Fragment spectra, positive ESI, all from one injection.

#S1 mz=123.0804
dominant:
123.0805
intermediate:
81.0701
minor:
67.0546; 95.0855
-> Fragments: 95.0855 C7H11+, 81.0701 C6H9+, 67.0546 C5H7+. Ion C8H11O+, likely [M+H]+ of C8H10O; structure open. (p = 0.96). It comes off at 658 s.
Candidates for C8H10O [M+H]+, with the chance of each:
4-Ethylphenol, CCc1ccc(O)cc1: 18%
2-Phenylethanol, OCCc1ccccc1: 4%
2-Ethylphenol, CCc1ccccc1O: 3%
2-Methylbenzyl alcohol, Cc1ccccc1CO: 3%
not listed: 72%

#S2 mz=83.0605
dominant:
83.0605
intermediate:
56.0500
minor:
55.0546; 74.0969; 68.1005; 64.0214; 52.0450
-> Ion C4H7N2+, likely [M+H]+ of C4H6N2; structure open. (p = 0.97). It comes off at 561 s.
Candidates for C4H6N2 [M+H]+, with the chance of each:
Fomepizole, Cc1cn[nH]c1: 38%
4-methylimidazole, Cc1cnc[nH]1: 7%
not listed: 55%

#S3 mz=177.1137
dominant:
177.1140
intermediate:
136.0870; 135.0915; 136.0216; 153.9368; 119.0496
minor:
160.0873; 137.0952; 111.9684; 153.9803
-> Fragments: 136.0870 C7H10N3+, 135.0915 C8H11N2+. Composition C9H13N4+; not identified further. (p = 0.94). It comes off at 539 s.

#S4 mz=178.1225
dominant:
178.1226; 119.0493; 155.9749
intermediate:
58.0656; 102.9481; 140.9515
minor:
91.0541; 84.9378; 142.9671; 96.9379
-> Fragments: 119.0493 C8H7O+, 91.0541 C7H7+, 58.0656 C3H8N+. Composition C11H16NO+; not identified further. (p = 1.00). It comes off at 115 s.
Candidates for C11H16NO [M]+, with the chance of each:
trimethyl(phenacyl)azanium, C[N+](C)(C)CC(=O)c1ccccc1: 23%
(3-formylphenyl)methyl-trimethylazanium, C[N+](C)(C)Cc1cccc(C=O)c1: 18%
(2-formylphenyl)methyl-trimethylazanium, C[N+](C)(C)Cc1ccccc1C=O: 17%
(4-formylphenyl)methyl-trimethylazanium, C[N+](C)(C)Cc1ccc(C=O)cc1: 4%
not listed: 38%

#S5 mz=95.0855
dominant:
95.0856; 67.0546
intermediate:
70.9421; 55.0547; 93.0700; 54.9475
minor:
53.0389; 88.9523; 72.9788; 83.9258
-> Assigned ions: 67.0546 C5H7+, 55.0547 C4H7+, 53.0389 C4H5+. Composition C7H11+; not identified further. (p = 1.00). It comes off at 38 s.

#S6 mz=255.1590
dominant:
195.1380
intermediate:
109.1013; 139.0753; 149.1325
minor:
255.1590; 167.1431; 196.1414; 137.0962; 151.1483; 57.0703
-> Peaks explained: 195.1380 C12H19O2+, 109.1013 C8H13+. Ion C14H23O4+, likely [M+H]+ of C14H22O4; structure open. (p = 0.90). It comes off at 286 s.

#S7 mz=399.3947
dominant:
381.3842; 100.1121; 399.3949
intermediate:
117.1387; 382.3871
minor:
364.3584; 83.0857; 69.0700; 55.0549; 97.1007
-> Assigned ions: 381.3842 C24H49N2O+, 117.1387 C6H17N2+, 100.1121 C6H14N+. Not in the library, but it fragments like 3-hydroxyoctadecanoyl amylamine (CCCCCCCCCCCCCCCC(O)CC(=O)NCCCCC) offset by +29.0265 = +CH3N. Formula C24H50N2O2, [M+H]+. The link is tentative. It comes off at 332 s.

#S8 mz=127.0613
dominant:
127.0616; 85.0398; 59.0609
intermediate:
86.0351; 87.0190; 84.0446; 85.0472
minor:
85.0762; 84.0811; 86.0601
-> Fragment formulas: 85.0398 C3H5N2O+, 59.0609 C2H7N2+. Composition C4H7N4O+; not identified further. (p = 0.97). It comes off at 705 s.

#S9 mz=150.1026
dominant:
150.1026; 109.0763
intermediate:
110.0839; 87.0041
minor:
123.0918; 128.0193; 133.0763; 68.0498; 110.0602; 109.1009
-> Peaks explained: 133.0763 C8H9N2+, 123.0918 C7H11N2+, 109.0763 C6H9N2+, 68.0498 C4H6N+. Composition C8H12N3+; not identified further. (p = 0.98). It comes off at 440 s.

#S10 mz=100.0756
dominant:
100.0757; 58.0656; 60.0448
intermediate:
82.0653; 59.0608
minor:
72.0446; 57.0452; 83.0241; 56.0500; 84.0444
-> Peaks explained: 84.0444 C4H6NO+, 82.0653 C5H8N+, 72.0446 C3H6NO+, 60.0448 C2H6NO+, 58.0656 C3H8N+, 56.0500 C3H6N+. Composition C5H10NO+; not identified further. (p = 1.00). It comes off at 703 s.

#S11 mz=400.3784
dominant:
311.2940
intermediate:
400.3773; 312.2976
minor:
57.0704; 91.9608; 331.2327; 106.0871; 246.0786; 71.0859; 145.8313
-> Composition C24H50NO3+; not identified further. (p = 0.98). It comes off at 473 s.
Candidates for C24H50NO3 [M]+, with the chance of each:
2-hydroxyethyl-dimethyl-(2-octadecanoyloxyethyl)azanium, CCCCCCCCCCCCCCCCCC(=O)OCC[N+](C)(C)CCO: 42%
not listed: 58%

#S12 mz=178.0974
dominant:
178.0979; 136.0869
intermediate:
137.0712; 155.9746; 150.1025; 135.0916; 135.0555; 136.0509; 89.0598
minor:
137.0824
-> Fragment formulas: 150.1025 C8H12N3+, 137.0712 C7H9N2O+, 136.0869 C7H10N3+, 135.0916 C8H11N2+. Composition C9H12N3O+; not identified further. (p = 0.97). It comes off at 704 s.

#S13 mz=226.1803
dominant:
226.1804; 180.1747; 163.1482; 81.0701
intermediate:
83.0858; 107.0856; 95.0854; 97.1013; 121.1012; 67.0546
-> Peaks explained: 180.1747 C12H22N+, 163.1482 C12H19+, 107.0856 C8H11+, 95.0854 C7H11+, 83.0858 C6H11+, 81.0701 C6H9+. Composition C13H24NO2+; not identified further. (p = 1.00). It comes off at 260 s.
Candidates, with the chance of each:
13-amino-13-oxotridecanoic acid, NC(=O)CCCCCCCCCCCC(=O)O as [M+H-H2O]+ (in silico): 9%
azacyclotetradecane-2,14-dione, O=C1CCCCCCCCCCCC(=O)N1 as [M+H]+: 3%
12-(methylamino)-12-oxododecanoic acid, CNC(=O)CCCCCCCCCCC(=O)O as [M+H-H2O]+: 3%
not listed: 85%

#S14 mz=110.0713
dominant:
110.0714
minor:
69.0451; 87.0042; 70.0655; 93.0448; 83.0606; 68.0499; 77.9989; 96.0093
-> Main product ions: 93.0448 C5H5N2+, 70.0655 C4H8N+, 69.0451 C3H5N2+. Composition C5H8N3+; not identified further. (p = 1.00). It comes off at 709 s.

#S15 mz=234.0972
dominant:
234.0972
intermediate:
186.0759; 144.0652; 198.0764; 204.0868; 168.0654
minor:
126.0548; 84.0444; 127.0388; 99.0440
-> Fragments: 186.0759 C8H12NO4+, 144.0652 C6H10NO3+. Composition C9H16NO6+; not identified further. (p = 1.00). It comes off at 20 s.

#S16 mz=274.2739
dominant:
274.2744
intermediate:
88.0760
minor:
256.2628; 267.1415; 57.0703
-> Fragments: 256.2628 C16H34NO+, 88.0760 C4H10NO+, 57.0703 C4H9+. Ion C16H36NO2+, likely [M+H]+ of C16H35NO2; structure open. (p = 0.97). It comes off at 430 s.
Candidates, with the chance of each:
Lauryldiethanolamine, CCCCCCCCCCCCN(CCO)CCO as [M+H]+: 32%
Palmitic acid, CCCCCCCCCCCCCCCC(=O)O as [M+NH4]+: 6%
not listed: 62%

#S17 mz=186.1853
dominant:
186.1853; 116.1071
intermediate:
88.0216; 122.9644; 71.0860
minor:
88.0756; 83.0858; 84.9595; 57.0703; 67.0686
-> Fragment formulas: 116.1071 C6H14NO+, 88.0756 C4H10NO+, 83.0858 C6H11+, 71.0860 C5H11+, 57.0703 C4H9+. Ion C11H24NO+, likely [M+H]+ of C11H23NO; structure open. (p = 0.97). It comes off at 334 s.
Candidates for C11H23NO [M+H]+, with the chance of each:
CCC(C)CNC(=O)C(C)C(C)C (in silico): 12%
N-[(2S)-2-methylbutyl]hexanamide, CCCCCC(=O)NCC(C)CC: 8%
3-methyl-N-(2-methylbutyl)pentanamide, CCC(C)CNC(=O)CC(C)CC: 8%
N-pentylhexanamide, CCCCCNC(=O)CCCCC: 7%
not listed: 65%

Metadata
Acquired on: Q Exactive
Preparation in this study: Sigma standard mixtures with sulfadimethoxine as internal standard; C18 reversed-phase UHPLC on Thermo Q Exactive, LC-MS/MS, 5 µL injection.
Run details: material: Sigma chemical standard mixture; run type: standard; method: C18 reversed-phase UHPLC, Q Exactive, LC-MS/MS
Title: ONR - Primary - Standards
